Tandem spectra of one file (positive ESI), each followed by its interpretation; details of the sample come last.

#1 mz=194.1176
- STRONG (30-100%): 135.0441 [C8H7O2+ (loss of C3H9N)] 194.1177 [precursor]
- MEDIUM (10-30%): 58.0656 [C3H8N+ (loss of C8H8O2)]
- WEAK (0-10%): 89.0599 107.0491 [C7H7O+ (loss of C4H9NO)] 136.0475 170.9729 176.1069
Likely formula C11H16NO2 ([M]+, ion C11H16NO2+). tR 0.7 min.
Candidates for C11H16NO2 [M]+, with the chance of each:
  57% (4-carboxyphenyl)methyl-trimethylazanium, C[N+](C)(C)Cc1ccc(C(=O)O)cc1
  6% (3-carboxyphenyl)methyl-trimethylazanium, C[N+](C)(C)Cc1cccc(C(=O)O)c1
  37% other

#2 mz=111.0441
- STRONG (30-100%): 55.0548 [C4H7+ (loss of C2O2)] 83.0493 [C5H7O+ (loss of CO)]
- MEDIUM (10-30%): 79.0181 [C5H3O+ (loss of CH4O)] 87.0041
- WEAK (0-10%): 55.0184 [C3H3O+ (loss of C3H4O)] 56.9653 67.0546 88.0043 88.0232 100.0244 105.0034 111.0441 [precursor]
Composition C6H7O2+; not identified further. tR 0.8 min.
Candidates, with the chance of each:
  20% 4-hydroxy-3-methoxycyclopent-2-en-1-one, COC1=CC(=O)CC1O as [M+H-H2O]+
  7% Hydroquinone, Oc1ccc(O)cc1 as [M+H]+
  73% other

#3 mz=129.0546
- STRONG (30-100%): 55.0548 [C4H7+ (loss of C2H2O3)] 83.0493 [C5H7O+ (loss of CH2O2)] 101.0598 [C5H9O2+ (loss of CO)]
- MEDIUM (10-30%): 59.0496 [C3H7O+ (loss of C3H2O2)] 111.0441 [C6H7O2+ (loss of H2O)]
- WEAK (0-10%): 88.9527 100.0244 101.0251 102.0221 105.0034 106.0041 110.0319 129.0547 [precursor]
Composition C6H9O3+; not identified further. tR 0.8 min.

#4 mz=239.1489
- STRONG (30-100%): 84.9599 89.0598 [C4H9O2+ (loss of C6H14O4)] 133.0860 [C6H13O3+ (loss of C4H10O3)] 216.0546
- WEAK (0-10%): 102.9705 107.0705 188.0594 198.0438 216.8997 216.9522 217.0579 234.0655 234.9612 239.1488 [precursor]
Composition C10H23O6+; not identified further. Possibly formed in the source. tR 0.9 min.

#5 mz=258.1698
- STRONG (30-100%): 58.0656 [C3H8N+] 123.1169 [C9H15+ (loss of C4H9NO4)] 258.1699 [precursor]
- WEAK (0-10%): 80.9480 81.0701 [C6H9+ (loss of C7H15NO4)] 84.0810 [C5H10N+ (loss of C8H14O4)] 140.1434 [C9H18N+ (loss of C4H6O4)]
Likely formula C13H23NO4 ([M+H]+, ion C13H24NO4+). tR 0.9 min.
Candidates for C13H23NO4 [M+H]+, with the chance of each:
  39% 4-oxo-4-(2,2,6,6-tetramethylpiperidin-4-yl)oxybutanoic acid, CC1(C)CC(OC(=O)CCC(=O)O)CC(C)(C)N1
  7% COC(=O)CC(=O)OC1CC(C)(C)NC(C)(C)C1
  54% other

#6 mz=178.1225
- STRONG (30-100%): 119.0494 [C8H7O+ (loss of C3H9N)] 136.0736 178.1227 [precursor]
- MEDIUM (10-30%): 58.0656 [C3H8N+ (loss of C8H8O)] 73.0287 91.0542 [C7H7+ (loss of C4H9NO)]
- WEAK (0-10%): 88.0216 89.0596 115.0463 133.0681 137.0766 146.9615 155.9328 155.9745
Composition C11H16NO+; not identified further. tR 1.0 min.
Candidates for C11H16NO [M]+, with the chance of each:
  40% trimethyl(phenacyl)azanium, C[N+](C)(C)CC(=O)c1ccccc1
  14% (2-formylphenyl)methyl-trimethylazanium, C[N+](C)(C)Cc1ccccc1C=O
  10% (3-formylphenyl)methyl-trimethylazanium, C[N+](C)(C)Cc1cccc(C=O)c1
  3% (4-formylphenyl)methyl-trimethylazanium, C[N+](C)(C)Cc1ccc(C=O)cc1
  33% other

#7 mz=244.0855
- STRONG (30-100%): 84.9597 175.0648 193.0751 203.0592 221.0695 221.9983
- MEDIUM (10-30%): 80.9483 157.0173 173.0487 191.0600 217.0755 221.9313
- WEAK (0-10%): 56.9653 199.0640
No annotation. tR 1.0 min.

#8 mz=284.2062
- STRONG (30-100%): 89.0598 [C4H9O2+ (loss of C8H21NO4)] 133.0860 [C6H13O3+ (loss of C6H17NO3)] 239.1491 [C10H23O6+ (loss of C2H7N)]
- WEAK (0-10%): 80.9480 151.0965 [C6H15O4+ (loss of C6H15NO2)] 177.1129 240.1519
Likely formula C12H26O6 ([M+NH4]+, ion C12H30NO6+). tR 1.0 min.
Candidates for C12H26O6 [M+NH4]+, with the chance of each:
  54% 3,6,9,12,15-Pentaoxaheptadecan-1-ol, CCOCCOCCOCCOCCOCCO
  46% other

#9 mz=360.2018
- STRONG (30-100%): 102.0914 [C5H12NO+] 360.2022 [precursor]
- MEDIUM (10-30%): 123.1169 [C9H15+]
- WEAK (0-10%): 62.0606 [C2H8NO+] 81.0702 [C6H9+] 84.0810 [C5H10N+]
Likely formula C17H29NO7 ([M+H]+, ion C17H30NO7+). tR 1.0 min.
Candidates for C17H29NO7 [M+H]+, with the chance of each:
  13% CC1(C)CC(OC(=O)CC(CC(=O)O)C(=O)O)CC(C)(C)N1CCO (in silico)
  87% other

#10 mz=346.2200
- STRONG (30-100%): 102.0914 [C5H12NO+] 346.2228 [precursor]
- MEDIUM (10-30%): 123.1169 [C9H15+]
- WEAK (0-10%): 80.9480 267.1554
Likely formula C17H31NO6 ([M+H]+, ion C17H32NO6+). tR 1.0 min.
Candidates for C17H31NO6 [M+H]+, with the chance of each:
  16% CC1(C)CC(OC(=O)CCC(=O)OCCO)CC(C)(C)N1CCO (in silico)
  5% CC1(C)CC(OCCOC(=O)CCC(=O)O)CC(C)(C)N1CCO (in silico)
  79% other

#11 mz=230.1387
- STRONG (30-100%): 81.0701 [C6H9+ (loss of C5H11NO4)] 98.0966 [C6H12N+ (loss of C5H8O4)] 230.1389 [precursor]
- MEDIUM (10-30%): 84.9599 114.0917 [C6H12NO+ (loss of C5H8O3)] 115.0391 [C5H7O3+ (loss of C6H13NO)] 115.0950 116.0969 156.0657 [C7H10NO3+ (loss of C4H10O)]
- WEAK (0-10%): 79.0545 [C6H7+ (loss of C5H13NO4)] 124.0391 [C6H6NO2+ (loss of C5H14O2)] 189.0443 195.0637 224.9333
Composition C11H20NO4+; not identified further. tR 1.0 min.

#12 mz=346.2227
- STRONG (30-100%): 102.0914 [C5H12NO+] 346.2227 [precursor]
- MEDIUM (10-30%): 123.1169 [C9H15+]
- WEAK (0-10%): 62.0605 [C2H8NO+] 81.0700 [C6H9+] 128.1073 145.0498 [C6H9O4+]
Likely formula C17H31NO6 ([M+H]+, ion C17H32NO6+). tR 1.2 min.
Candidates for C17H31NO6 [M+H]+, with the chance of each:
  16% CC1(C)CC(OC(=O)CCC(=O)OCCO)CC(C)(C)N1CCO (in silico)
  5% CC1(C)CC(OCCOC(=O)CCC(=O)O)CC(C)(C)N1CCO (in silico)
  79% other

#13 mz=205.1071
- STRONG (30-100%): 123.0805 [C8H11O+ (loss of CH6O4)] 151.0757 [C9H11O2+ (loss of 3 H2O)]
- MEDIUM (10-30%): 81.0702 [C6H9+ (loss of C3H8O5)] 84.9598 95.0855 [C7H11+ (loss of C2H6O5)] 128.9509 141.0910 [C8H13O2+ (loss of CH2O2 + H2O)] 163.9401 169.0859 [C9H13O3+ (loss of 2 H2O)] 181.9510 187.0965 [C9H15O4+ (loss of H2O)]
- WEAK (0-10%): 55.9348 60.0449 105.0700 [C8H9+ (loss of CH8O5)]
Likely formula C9H16O5 ([M+H]+, ion C9H17O5+). tR 1.3 min.
Candidates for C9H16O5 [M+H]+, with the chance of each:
  15% 4-hydroxynonanedioic acid, O=C(O)CCCCC(O)CCC(=O)O
  8% 3-hydroxynonanedioic acid, O=C(O)CCCCCC(O)CC(=O)O (in silico)
  7% 2-hydroxynonanedioic acid, O=C(O)CCCCCCC(O)C(=O)O
  70% other

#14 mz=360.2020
- STRONG (30-100%): 102.0914 [C5H12NO+] 360.2020 [precursor]
- MEDIUM (10-30%): 123.1169 [C9H15+]
- WEAK (0-10%): 80.9484 81.0704 [C6H9+]
Likely formula C17H29NO7 ([M+H]+, ion C17H30NO7+). tR 1.4 min.
Candidates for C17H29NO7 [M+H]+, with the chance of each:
  13% CC1(C)CC(OC(=O)CC(CC(=O)O)C(=O)O)CC(C)(C)N1CCO (in silico)
  87% other

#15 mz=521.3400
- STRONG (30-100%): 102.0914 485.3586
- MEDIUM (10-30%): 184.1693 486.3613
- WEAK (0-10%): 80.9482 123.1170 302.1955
Not annotated. tR 1.4 min.

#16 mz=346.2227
- STRONG (30-100%): 80.9481 102.0914 [C5H12NO+] 346.2234 [precursor]
- MEDIUM (10-30%): 145.0497 [C6H9O4+]
- WEAK (0-10%): 62.0607 [C2H8NO+] 66.0540 81.0703 [C6H9+] 123.1171 [C9H15+] 146.1174 [C7H16NO2+] 162.8877 179.0325 286.8248
Likely formula C17H31NO6 ([M+H]+, ion C17H32NO6+). tR 1.4 min.
Candidates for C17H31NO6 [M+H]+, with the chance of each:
  16% CC1(C)CC(OC(=O)CCC(=O)OCCO)CC(C)(C)N1CCO (in silico)
  5% CC1(C)CC(OCCOC(=O)CCC(=O)O)CC(C)(C)N1CCO (in silico)
  79% other

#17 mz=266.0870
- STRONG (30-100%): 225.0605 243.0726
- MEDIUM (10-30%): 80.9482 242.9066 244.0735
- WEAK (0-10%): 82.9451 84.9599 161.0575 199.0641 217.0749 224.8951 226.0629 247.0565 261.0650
Not annotated. tR 1.5 min.

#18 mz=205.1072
- STRONG (30-100%): 95.0856 [C7H11+ (loss of C2H6O5)] 123.0805 [C8H11O+ (loss of CH6O4)] 151.0757 [C9H11O2+ (loss of 3 H2O)]
- MEDIUM (10-30%): 81.0702 [C6H9+ (loss of C3H8O5)] 140.0788 141.0910 [C8H13O2+ (loss of CH2O2 + H2O)] 169.0862 [C9H13O3+ (loss of 2 H2O)] 187.0966 [C9H15O4+ (loss of H2O)]
- WEAK (0-10%): 79.0545 [C6H7+ (loss of C3H10O5)] 84.9600 105.0699 [C8H9+ (loss of CH8O5)] 107.0858 168.0740 181.9510
Level 3: related to the [M+H]+ ion of Hydroxysebacic acid, O=C(O)CCCCCCC(O)CC(=O)O, with -CH2 (-14.0157 Da). So [M+H]+ of C9H16O5. The scaffold is a hypothesis. tR 1.5 min.

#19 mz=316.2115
- STRONG (30-100%): 116.1070 [C6H14NO+] 123.1168 [C9H15+ (loss of C7H15NO5)] 316.2117 [precursor]
- MEDIUM (10-30%): 76.0759 [C3H10NO+]
- WEAK (0-10%): 81.0700 [C6H9+] 84.0809 [C5H10N+] 142.1227 [C8H16NO+ (loss of C8H14O4)] 216.1232 [C10H18NO4+ (loss of C6H12O)]
Likely formula C16H29NO5 ([M+H]+, ion C16H30NO5+). tR 1.5 min.
Candidates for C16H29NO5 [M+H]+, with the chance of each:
  7% CCCON1C(C)(C)CC(OC(=O)CCC(=O)O)CC1(C)C
  6% COCCN1C(C)(C)CC(OC(=O)CCC(=O)O)CC1(C)C (in silico)
  87% other

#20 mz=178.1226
- STRONG (30-100%): 119.0492 [C8H7O+ (loss of C3H9N)] 178.1227 [precursor]
- MEDIUM (10-30%): 58.0656 [C3H8N+ (loss of C8H8O)] 73.0288 91.0543 [C7H7+ (loss of C4H9NO)]
- WEAK (0-10%): 56.9650 88.0216 89.0595 120.0529 128.9505 143.0701 146.9612 147.0434 161.0602
Composition C11H16NO+; not identified further. tR 1.5 min.
Candidates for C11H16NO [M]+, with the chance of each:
  40% trimethyl(phenacyl)azanium, C[N+](C)(C)CC(=O)c1ccccc1
  14% (2-formylphenyl)methyl-trimethylazanium, C[N+](C)(C)Cc1ccccc1C=O
  10% (3-formylphenyl)methyl-trimethylazanium, C[N+](C)(C)Cc1cccc(C=O)c1
  3% (4-formylphenyl)methyl-trimethylazanium, C[N+](C)(C)Cc1ccc(C=O)cc1
  33% other

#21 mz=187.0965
- STRONG (30-100%): 95.0856 [C7H11+ (loss of C2H4O4)] 123.0805 [C8H11O+ (loss of CH2O2 + H2O)]
- MEDIUM (10-30%): 79.0545 [C6H7+ (loss of C3H8O4)] 81.0701 [C6H9+ (loss of C3H6O4)] 105.0700 [C8H9+ (loss of CH6O4)] 141.0911 [C8H13O2+ (loss of CH2O2)] 151.0755 [C9H11O2+ (loss of 2 H2O)]
- WEAK (0-10%): 55.9349 109.0649 [C7H9O+ (loss of C2H6O3)] 124.0840 163.9404 169.0862 [C9H13O3+ (loss of H2O)] 187.0968 [precursor]
Composition C9H15O4+; not identified further. tR 1.8 min.

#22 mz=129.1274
- STRONG (30-100%): 55.0548 [C4H7+ (loss of C4H10O)] 69.0702 [C5H9+ (loss of C3H8O)] 83.0857 [C6H11+ (loss of C2H6O)]
- MEDIUM (10-30%): 57.0704 [C4H9+ (loss of C4H8O)] 59.0496 [C3H7O+ (loss of C5H10)] 73.0652 [C4H9O+ (loss of C4H8)] 86.0065 88.9527 111.1168 [C8H15+ (loss of H2O)]
- WEAK (0-10%): 70.0735 71.0860 [C5H11+ (loss of C3H6O)] 85.0398 106.9634 111.9685
Likely formula C8H16O ([M+H]+, ion C8H17O+). tR 2.3 min.

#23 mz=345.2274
- STRONG (30-100%): 273.1852 [C18H25O2+ (loss of H8O4)] 291.1950 [C18H27O3+ (loss of 3 H2O)]
- MEDIUM (10-30%): 71.0859 [C5H11+] 93.0699 [C7H9+] 95.0856 [C7H11+] 99.0804 [C6H11O+] 109.1016 [C8H13+] 131.0858 [C10H11+] 135.0805 [C9H11O+] 151.1120 [C10H15O+ (loss of C8H18O5)] 177.0913 [C11H13O2+ (loss of C7H20O4)] 245.1895 [C17H25O+ (loss of CH8O5)] 292.1995 309.2067 [C18H29O4+ (loss of 2 H2O)]
Likely formula C18H32O6 ([M+H]+, ion C18H33O6+). tR 2.7 min.

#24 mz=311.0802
- STRONG (30-100%): 108.0445 [C6H6NO+] 156.0114 [C6H6NO2S+ (loss of C6H9N3O2)] 156.0770 [C6H10N3O2+ (loss of C6H5NO2S)] 311.0804 [precursor]
- MEDIUM (10-30%): 92.0494 [C6H6N+] 245.1032 [C12H13N4O2+ (loss of H2O2S)]
- WEAK (0-10%): 68.0500 85.0285 123.0417 145.0498 155.0689 218.0233 [C6H8N3O4S+ (loss of C6H7N)] 275.2004 294.2054
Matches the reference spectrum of Sulfadimethoxine. Formula C12H14N4O4S, ion [M+H]+, structure c1(NS(=O)(=O)c2ccc(N)cc2)cc(OC)nc(OC)n1. The isomer Sulfadoxine (COc1ncnc(NS(=O)(=O)c2ccc(N)cc2)c1OC) fits about as well. tR 2.8 min.

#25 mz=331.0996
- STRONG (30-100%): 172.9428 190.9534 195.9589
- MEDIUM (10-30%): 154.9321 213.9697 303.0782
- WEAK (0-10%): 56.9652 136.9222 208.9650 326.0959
Unassigned. tR 2.8 min.

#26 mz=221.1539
- STRONG (30-100%): 90.9772 190.1595 193.1586 [C13H21O+ (loss of CO)] 221.1530 [precursor]
- MEDIUM (10-30%): 108.0804 121.1008 [C9H13+ (loss of C5H8O2)] 123.0441 [C7H7O2+ (loss of C7H14)] 123.1170 [C9H15+ (loss of C5H6O2)] 135.1170 [C10H15+ (loss of C4H6O2)] 161.0961 [C11H13O+ (loss of C3H8O)] 161.1321 [C12H17+ (loss of C2H4O2)] 175.0278 175.1138 178.1233
Composition C14H21O2+; not identified further. tR 2.8 min.

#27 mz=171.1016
- STRONG (30-100%): 87.0441 [C4H7O2+ (loss of C5H8O)]
- MEDIUM (10-30%): 57.0704 [C4H9+ (loss of C5H6O3)] 115.0390 [C5H7O3+ (loss of C4H8)]
Composition C9H15O3+; not identified further. tR 2.8 min.

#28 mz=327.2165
- STRONG (30-100%): 149.0966 [C10H13O+ (loss of C8H18O4)] 177.0911 [C11H13O2+ (loss of C7H18O3)] 195.1018 [C11H15O3+ (loss of C7H16O2)] 273.1853 [C18H25O2+ (loss of 3 H2O)] 291.1949 [C18H27O3+ (loss of 2 H2O)]
- MEDIUM (10-30%): 71.0858 [C5H11+] 81.0701 [C6H9+] 95.0856 [C7H11+] 99.0805 [C6H11O+] 131.0859 [C10H11+ (loss of C8H20O5)] 151.1118 [C10H15O+ (loss of C8H16O4)] 165.1277 [C11H17O+ (loss of C7H14O4)] 175.1120 [C12H15O+ (loss of C6H16O4)] 245.1896 [C17H25O+ (loss of CH6O4)]
Composition C18H31O5+; not identified further. tR 2.9 min.

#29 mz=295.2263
- STRONG (30-100%): 67.0546 [C5H7+] 71.0859 [C5H11+] 81.0701 [C6H9+] 83.0856 [C6H11+] 93.0700 [C7H9+] 95.0856 [C7H11+] 99.0805 [C6H11O+ (loss of C12H20O2)] 107.0856 [C8H11+ (loss of C10H20O3)] 109.1012 [C8H13+ (loss of C10H18O3)] 151.1120 [C10H15O+ (loss of C8H16O2)] 277.2160 [C18H29O2+ (loss of H2O)] 295.2277 [precursor]
- MEDIUM (10-30%): 97.1013 [C7H13+ (loss of C11H18O3)] 121.1012 [C9H13+ (loss of C9H18O3)]
Composition C18H31O3+; not identified further. tR 3.1 min.

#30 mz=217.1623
- STRONG (30-100%): 217.1622 [precursor]
- MEDIUM (10-30%): 57.0704 [C4H9+ (loss of C8H16OS)] 69.0702 [C5H9+ (loss of C7H16OS)] 71.0858 [C5H11+ (loss of C7H14OS)] 77.0058 [C2H5OS+ (loss of C10H20)] 83.0857 [C6H11+ (loss of C6H14OS)] 91.0213 [C3H7OS+ (loss of C9H18)] 97.1012 [C7H13+ (loss of C5H12OS)]
- WEAK (0-10%): 55.0547 [C4H7+ (loss of C8H18OS)] 62.9903 [CH3OS+ (loss of C11H22)] 85.1013 [C6H13+ (loss of C6H12OS)] 105.0369 [C4H9OS+ (loss of C8H16)] 111.1169 [C8H15+ (loss of C4H10OS)] 119.0527 [C5H11OS+ (loss of C7H14)]
Likely formula C12H24OS ([M+H]+, ion C12H25OS+). tR 3.5 min.
Candidates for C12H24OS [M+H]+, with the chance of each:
  10% CCCCCCCCCCCC=S=O (in silico)
  90% other

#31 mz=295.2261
- STRONG (30-100%): 277.2159 [C18H29O2+ (loss of H2O)] 295.2260 [precursor]
- MEDIUM (10-30%): 67.0546 [C5H7+] 71.0858 [C5H11+] 79.0544 [C6H7+] 81.0700 [C6H9+] 93.0699 [C7H9+] 95.0855 [C7H11+] 99.0805 [C6H11O+ (loss of C12H20O2)] 107.0856 [C8H11+ (loss of C10H20O3)] 109.1013 [C8H13+ (loss of C10H18O3)] 121.1014 [C9H13+ (loss of C9H18O3)] 151.1118 [C10H15O+ (loss of C8H16O2)] 231.0542
Composition C18H31O3+; not identified further. Likely class: Fatty Acyls. tR 3.6 min.

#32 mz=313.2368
- STRONG (30-100%): 81.0700 [C6H9+] 85.1013 [C6H13+] 93.0699 [C7H9+] 95.0855 [C7H11+] 113.0961 [C7H13O+] 121.1012 [C9H13+ (loss of C9H20O4)] 139.1118 [C9H15O+ (loss of C9H18O3)] 277.2160 [C18H29O2+ (loss of 2 H2O)] 295.2264 [C18H31O3+ (loss of H2O)]
- MEDIUM (10-30%): 67.0546 [C5H7+] 69.0702 [C5H9+] 107.0856 [C8H11+] 147.1168 [C11H15+ (loss of C7H18O4)] 165.1277 [C11H17O+ (loss of C7H16O3)]
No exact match. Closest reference: FA 18:1;O2 ([M+H-H2O]+ 297.2424), shifted by +15.9949 (+O). That gives C18H33O4+. Reads as an extra oxygen (hydroxylated or oxidized form). The scaffold is a hypothesis. tR 3.6 min.

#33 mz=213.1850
- STRONG (30-100%): 69.0702 [C5H9+ (loss of C8H16O2)] 81.0700 [C6H9+ (loss of C7H16O2)] 95.0855 [C7H11+ (loss of C6H14O2)] 107.0856 [C8H11+ (loss of C5H14O2)] 109.1013 [C8H13+ (loss of C5H12O2)] 121.1012 135.1169 [C10H15+ (loss of C3H10O2)] 137.1327 [C10H17+ (loss of C3H8O2)] 149.9407 177.1639 [C13H21+ (loss of 2 H2O)]
- MEDIUM (10-30%): 83.0857 [C6H11+ (loss of C7H14O2)] 97.1012 [C7H13+ (loss of C6H12O2)] 111.0805 [C7H11O+ (loss of C6H14O)] 213.1848 [precursor]
Likely formula C13H24O2 ([M+H]+, ion C13H25O2+). tR 3.7 min.

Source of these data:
Source given for the study: environmental samples
MS platform: Q Exactive
Preparation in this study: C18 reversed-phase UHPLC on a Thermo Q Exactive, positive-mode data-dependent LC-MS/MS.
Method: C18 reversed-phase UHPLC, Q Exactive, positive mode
Dataset: EMP 500 Metabolomics
Accession: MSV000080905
